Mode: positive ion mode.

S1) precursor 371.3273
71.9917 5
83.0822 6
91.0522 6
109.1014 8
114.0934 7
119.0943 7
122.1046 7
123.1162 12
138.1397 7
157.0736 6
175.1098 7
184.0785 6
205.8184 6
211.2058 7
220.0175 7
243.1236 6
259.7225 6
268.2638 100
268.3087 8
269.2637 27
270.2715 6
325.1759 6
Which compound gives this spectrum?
Composition C21H43N2O3+; not identified further. Confidence 0.98. Retention time: 6.1 min.
Assigned peaks: 109.1014: C8H13+; 123.1162: C9H15+; 211.2058: C14H27O+; 268.2638: C17H34NO+

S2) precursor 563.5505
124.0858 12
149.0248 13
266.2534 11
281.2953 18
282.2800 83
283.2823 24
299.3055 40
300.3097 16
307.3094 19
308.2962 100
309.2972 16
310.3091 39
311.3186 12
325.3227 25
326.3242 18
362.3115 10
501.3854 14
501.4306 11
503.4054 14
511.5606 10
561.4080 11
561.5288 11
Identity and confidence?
Composition C36H71N2O2+; not identified further. Confidence 0.92. Retention time: 11.0 min.
Assigned peaks: 281.2953: C18H37N2+; 282.2800: C18H36NO+; 299.3055: C18H39N2O+; 307.3094: C20H39N2+; 308.2962: C20H38NO+; 310.3091: C20H40NO+; 325.3227: C20H41N2O+

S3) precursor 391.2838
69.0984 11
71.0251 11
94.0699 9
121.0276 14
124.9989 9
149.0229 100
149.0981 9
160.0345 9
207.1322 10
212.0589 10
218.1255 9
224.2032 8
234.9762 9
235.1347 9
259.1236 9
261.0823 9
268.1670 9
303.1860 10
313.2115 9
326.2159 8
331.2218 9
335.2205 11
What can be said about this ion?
Composition C24H39O4+; not identified further. Confidence 0.93. Retention time: 5.8 min.
Assigned peaks: 121.0276: C7H5O2+; 149.0229: C8H5O3+; 335.2205: C20H31O4+ (loss of C4H8)
Ranked candidates for C24H38O4 [M+H]+: Di-n-2-propylpentylphthalate, CCCC(CCC)COC(=O)c1ccccc1C(=O)OCC(CCC)CCC (0.05); 2-O-octan-3-yl 1-O-octyl benzene-1,2-dicarboxylate, CCCCCCCCOC(=O)c1ccccc1C(=O)OC(CC)CCCCC (0.04); Dioctyl Phthalate, CCCCCCCCOC(=O)c1ccccc1C(=O)OCCCCCCCC (0.03); not listed (0.88)

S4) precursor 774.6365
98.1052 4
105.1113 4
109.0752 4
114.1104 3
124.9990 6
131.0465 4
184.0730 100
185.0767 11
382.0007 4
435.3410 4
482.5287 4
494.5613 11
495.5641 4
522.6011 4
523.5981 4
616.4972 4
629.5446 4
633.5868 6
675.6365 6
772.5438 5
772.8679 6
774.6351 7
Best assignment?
ether phosphatidylcholine; PC O-36:1; C44H88NO7P; [M+H]+. Sum composition; the individual chains are not resolved. Retention time: 10.4 min.
Assigned peaks: 124.9990: C2H6O4P+; 184.0730: C5H15NO4P+; 482.5287: C32H68NO+; 675.6365: C41H88O4P+ (loss of C3HNO3); 774.6351: C44H89NO7P+ precursor

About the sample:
Organism listed for the study: Pseudomonas aeruginosa group
Instrument: maXis
Material: sputum culture in artificial CF medium
Setting: pH 7.5
Data set: WinCF pH Experiments
